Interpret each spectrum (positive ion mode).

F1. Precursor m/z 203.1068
strong (>30%): 161.0959 [C11H13O+ (C2H2O lost)] 203.1064 [C13H15O2+ precursor]
medium (5-30%): 105.0701 [C8H9+ (C5H6O2 lost)] 121.0650 [C8H9O+ (C5H6O lost)] 133.1014 [C10H13+ (C3H2O2 lost)] 146.0726 [C10H10O+•] 175.1116 [C12H15O+ (CO lost)] 185.0962 [C13H13O+ (H2O lost)]
weak (<5%): 91.0541 133.0644
Annotation: Ion formula C13H15O2+; adduct and structure open. Confidence 1.00. Elutes at 0.0 min.

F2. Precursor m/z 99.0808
strong (>30%): 53.0394 [C4H5+ (C2H6O lost)] 71.0498 [C4H7O+ (C2H4 lost)] 79.0548 81.0704 [C6H9+ (H2O lost)] 99.0808 [C6H11O+ precursor]
medium (5-30%): 55.0550 [C4H7+ (C2H4O lost)] 57.0342 [C3H5O+ (C3H6 lost)] 69.0340 [C4H5O+ (C2H6 lost)] 81.0341
weak (<5%): 58.0296
Annotation: Likely formula C6H10O ([M+H]+, ion C6H11O+). Likely class: Organooxygen compounds. Confidence 0.98. Elutes at 0.0 min.
Ranked candidates for C6H10O [M+H]+: hexenal, CCCC=CC=O: 0.32 | Cyclohexanone, O=C1CCCCC1: 0.13 | 4-hexen-3-one, CC=CC(=O)CC: 0.04 | other: 0.51

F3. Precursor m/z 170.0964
strong (>30%): 170.0963 [C12H12N+ precursor]
medium (5-30%): 92.0499 [C6H6N+ (C6H6 lost)] 93.0576 [C6H7N+•]
weak (<5%): 65.0391 142.0862 153.0697 [C12H9+ (NH3 lost)]
Annotation: Ion formula C12H12N+; adduct and structure open. Likely class: Benzene and substituted derivatives. Confidence 1.00. Elutes at 0.1 min.

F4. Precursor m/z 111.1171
strong (>30%): 55.0550 [C4H7+ (C4H8 lost)] 69.0704 [C5H9+ (C3H6 lost)] 83.0496
medium (5-30%): 55.0186 65.0394 67.0548 [C5H7+ (C3H8 lost)] 69.0452 91.0546 93.0339 93.0703
Annotation: Ion formula C8H15+; adduct and structure open. Confidence 0.97. Elutes at 0.1 min.

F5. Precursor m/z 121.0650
strong (>30%): 65.0392 [C5H5+ (C3H4O lost)] 79.0548 [C6H7+ (C2H2O lost)] 91.0545 [C7H7+ (CH2O lost)] 93.0701 [C7H9+ (CO lost)] 103.0544 [C8H7+ (H2O lost)] 121.0653 [C8H9O+ precursor]
medium (5-30%): 53.0392 [C4H5+ (C4H4O lost)] 67.0546 [C5H7+ (C3H2O lost)] 95.0494 [C6H7O+ (C2H2 lost)] 105.0702
Annotation: Ion formula C8H9O+; adduct and structure open. Likely class: Benzene and substituted derivatives. Confidence 1.00. Elutes at 0.1 min.

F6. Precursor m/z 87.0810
strong (>30%): 59.0499 [C3H7O+ (C2H4 lost)] 69.0341 69.0705 [C5H9+ (H2O lost)] 87.0809 [C5H11O+ precursor]
Annotation: Likely formula C5H10O ([M+H]+, ion C5H11O+). Likely class: Organooxygen compounds. Confidence 0.94. Elutes at 0.1 min.
Ranked candidates for C5H10O [M+H]+: 2-methyl-3-buten-2-ol, C=CC(C)(C)O: 0.36 | Cyclopentanol, OC1CCCC1: 0.08 | 2-Pentanone, CCCC(C)=O: 0.03 | Isovaleraldehyde, CC(C)CC=O: 0.03 | 2-methylbutanal, CCC(C)C=O: 0.03 | other: 0.47

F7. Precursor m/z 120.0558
strong (>30%): 120.0557 [C6H6N3+ precursor]
medium (5-30%): 73.0439 74.0607 79.0296 [C4H3N2+ (C2H3N lost)] 92.0576 93.0452 [C5H5N2+ (HCN lost)] 103.0546
Annotation: Ion formula C6H6N3+; adduct and structure open. Confidence 0.97. Elutes at 0.1 min.

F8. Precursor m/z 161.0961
strong (>30%): 161.0958 [C11H13O+ precursor]
medium (5-30%): 105.0701 [C8H9+ (C3H4O lost)] 121.0648 [C8H9O+ (C3H4 lost)] 133.1010 [C10H13+ (CO lost)] 146.0725 [C10H10O+•]
weak (<5%): 91.0546 [C7H7+ (C4H6O lost)] 93.0450 120.0557 133.0643 [C9H9O+ (C2H4 lost)] 143.0857 [C11H11+ (H2O lost)]
Annotation: Ion formula C11H13O+; adduct and structure open. Confidence 1.00. Elutes at 0.2 min.

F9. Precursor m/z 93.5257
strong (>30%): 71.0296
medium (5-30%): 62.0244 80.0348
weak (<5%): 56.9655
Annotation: No annotation. Elutes at 0.8 min.

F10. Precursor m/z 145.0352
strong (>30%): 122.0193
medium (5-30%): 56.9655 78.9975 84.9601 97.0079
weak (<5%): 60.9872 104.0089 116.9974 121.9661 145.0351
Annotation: Unassigned. Elutes at 1.2 min.

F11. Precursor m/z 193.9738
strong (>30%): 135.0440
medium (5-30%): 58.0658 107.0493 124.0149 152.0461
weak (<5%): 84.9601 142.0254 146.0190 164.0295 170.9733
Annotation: Not annotated. Elutes at 1.2 min.

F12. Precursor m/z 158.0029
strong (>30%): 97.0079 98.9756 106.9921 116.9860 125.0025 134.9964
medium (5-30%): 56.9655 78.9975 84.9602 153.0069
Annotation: No annotation. Elutes at 1.4 min.

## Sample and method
Acquired on: Q Exactive Plus
Sample metadata: extract: methanol/dichloromethane/ethyl acetate/acetonitrile 1:1:1:1; material: backyard soil; method: C18 reverse phase, positive mode, Q Exactive Plus; state: NC; setting: city: Apex
Data set: Universtiy of Oklahoma USA soils 2019
Repository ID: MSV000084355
